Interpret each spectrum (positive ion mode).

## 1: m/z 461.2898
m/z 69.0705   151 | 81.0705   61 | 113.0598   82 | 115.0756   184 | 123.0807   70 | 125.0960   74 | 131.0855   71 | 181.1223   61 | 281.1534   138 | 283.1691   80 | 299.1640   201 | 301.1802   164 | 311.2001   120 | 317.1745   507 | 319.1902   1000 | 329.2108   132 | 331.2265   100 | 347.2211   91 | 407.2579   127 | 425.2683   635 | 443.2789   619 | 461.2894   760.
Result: Composition C27H41O6+; not identified further. (p = 1.00). Retention 6.1 min.
Peak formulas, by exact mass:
  69.0705: C5H9+
  81.0705: C6H9+
  113.0598: C6H9O2+
  115.0756: C6H11O2+
  123.0807: C8H11O+
  125.0960: C8H13O+
  131.0855: C10H11+
  181.1223: C11H17O2+
  283.1691: C19H23O2+
  299.1640: C19H23O3+
  301.1802: C19H25O3+
  311.2001: C21H27O2+
  317.1745: C19H25O4+
  319.1902: C19H27O4+
  329.2108: C21H29O3+
  331.2265: C21H31O3+
  347.2211: C21H31O4+
  407.2579: C27H35O3+ (loss of 3 H2O)
  425.2683: C27H37O4+ (loss of 2 H2O)
  443.2789: C27H39O5+ (loss of H2O)
  461.2894: C27H41O6+ (precursor)

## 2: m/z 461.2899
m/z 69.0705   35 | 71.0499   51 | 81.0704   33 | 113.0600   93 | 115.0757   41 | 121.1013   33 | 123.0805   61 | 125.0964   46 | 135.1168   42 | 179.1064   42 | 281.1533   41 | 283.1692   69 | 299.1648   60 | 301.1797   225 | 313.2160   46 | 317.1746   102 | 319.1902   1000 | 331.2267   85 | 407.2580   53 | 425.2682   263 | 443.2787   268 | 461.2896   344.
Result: Composition C27H41O6+; not identified further. (p = 1.00). Retention 6.1 min.
Peak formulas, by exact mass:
  71.0499: C4H7O+
  113.0600: C6H9O2+
  115.0757: C6H11O2+
  123.0805: C8H11O+
  125.0964: C8H13O+
  135.1168: C10H15+
  179.1064: C11H15O2+
  283.1692: C19H23O2+
  299.1648: C19H23O3+
  301.1797: C19H25O3+
  313.2160: C21H29O2+
  317.1746: C19H25O4+
  319.1902: C19H27O4+
  331.2267: C21H31O3+
  407.2580: C27H35O3+ (loss of 3 H2O)
  425.2682: C27H37O4+ (loss of 2 H2O)
  443.2787: C27H39O5+ (loss of H2O)
  461.2896: C27H41O6+ (precursor)

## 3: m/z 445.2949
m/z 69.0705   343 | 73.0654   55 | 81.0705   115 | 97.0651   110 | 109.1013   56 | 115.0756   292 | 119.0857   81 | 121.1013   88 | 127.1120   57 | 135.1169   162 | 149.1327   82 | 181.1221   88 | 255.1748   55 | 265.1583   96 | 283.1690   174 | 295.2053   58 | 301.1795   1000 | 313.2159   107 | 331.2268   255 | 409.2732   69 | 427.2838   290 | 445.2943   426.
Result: Composition C27H41O5+; not identified further. (p = 1.00). Retention 6.1 min.
Peak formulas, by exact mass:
  69.0705: C5H9+
  73.0654: C4H9O+
  81.0705: C6H9+
  97.0651: C6H9O+
  109.1013: C8H13+
  115.0756: C6H11O2+
  119.0857: C9H11+
  121.1013: C9H13+
  127.1120: C8H15O+
  135.1169: C10H15+
  149.1327: C11H17+
  181.1221: C11H17O2+
  255.1748: C18H23O+
  283.1690: C19H23O2+
  295.2053: C21H27O+
  301.1795: C19H25O3+
  313.2159: C21H29O2+
  331.2268: C21H31O3+
  409.2732: C27H37O3+ (loss of 2 H2O)
  427.2838: C27H39O4+ (loss of H2O)
  445.2943: C27H41O5+ (precursor)

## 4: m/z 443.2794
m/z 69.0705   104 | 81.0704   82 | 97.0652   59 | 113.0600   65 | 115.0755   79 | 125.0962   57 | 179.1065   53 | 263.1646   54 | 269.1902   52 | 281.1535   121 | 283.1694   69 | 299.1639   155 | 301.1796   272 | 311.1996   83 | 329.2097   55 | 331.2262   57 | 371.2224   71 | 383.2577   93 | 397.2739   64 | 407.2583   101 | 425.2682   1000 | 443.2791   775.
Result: Composition C27H39O5+; not identified further. Possibly formed in the source. (p = 0.99). Retention 6.1 min.
Peak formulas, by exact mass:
  69.0705: C5H9+
  81.0704: C6H9+
  97.0652: C6H9O+
  113.0600: C6H9O2+
  115.0755: C6H11O2+
  125.0962: C8H13O+
  179.1065: C11H15O2+
  263.1646: C16H23O3+
  269.1902: C19H25O+
  281.1535: C19H21O2+
  283.1694: C19H23O2+
  299.1639: C19H23O3+
  301.1796: C19H25O3+
  331.2262: C21H31O3+
  371.2224: C23H31O4+ (loss of C4H8O)
  383.2577: C25H35O3+ (loss of C2H4O2)
  397.2739: C26H37O3+ (loss of CH2O2)
  407.2583: C27H35O3+ (loss of 2 H2O)
  425.2682: C27H37O4+ (loss of H2O)
  443.2791: C27H39O5+ (precursor)

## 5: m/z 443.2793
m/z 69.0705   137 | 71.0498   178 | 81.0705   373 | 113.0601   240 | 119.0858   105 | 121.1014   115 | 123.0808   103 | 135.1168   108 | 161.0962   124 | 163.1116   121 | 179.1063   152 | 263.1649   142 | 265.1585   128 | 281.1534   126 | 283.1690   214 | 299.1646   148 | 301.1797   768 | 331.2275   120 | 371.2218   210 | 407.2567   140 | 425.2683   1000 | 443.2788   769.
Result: Composition C27H39O5+; not identified further. (p = 1.00). Retention 6.1 min.
Peak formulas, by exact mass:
  69.0705: C5H9+
  71.0498: C4H7O+
  81.0705: C6H9+
  113.0601: C6H9O2+
  119.0858: C9H11+
  121.1014: C9H13+
  123.0808: C8H11O+
  135.1168: C10H15+
  161.0962: C11H13O+
  163.1116: C11H15O+
  179.1063: C11H15O2+
  263.1649: C16H23O3+
  265.1585: C19H21O+
  281.1534: C19H21O2+
  283.1690: C19H23O2+
  299.1646: C19H23O3+
  301.1797: C19H25O3+
  331.2275: C21H31O3+
  371.2218: C23H31O4+ (loss of C4H8O)
  425.2683: C27H37O4+ (loss of H2O)
  443.2788: C27H39O5+ (precursor)

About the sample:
Sample origin: Rohdea japonica
Mass spectrometer: Orbitrap Fusion
This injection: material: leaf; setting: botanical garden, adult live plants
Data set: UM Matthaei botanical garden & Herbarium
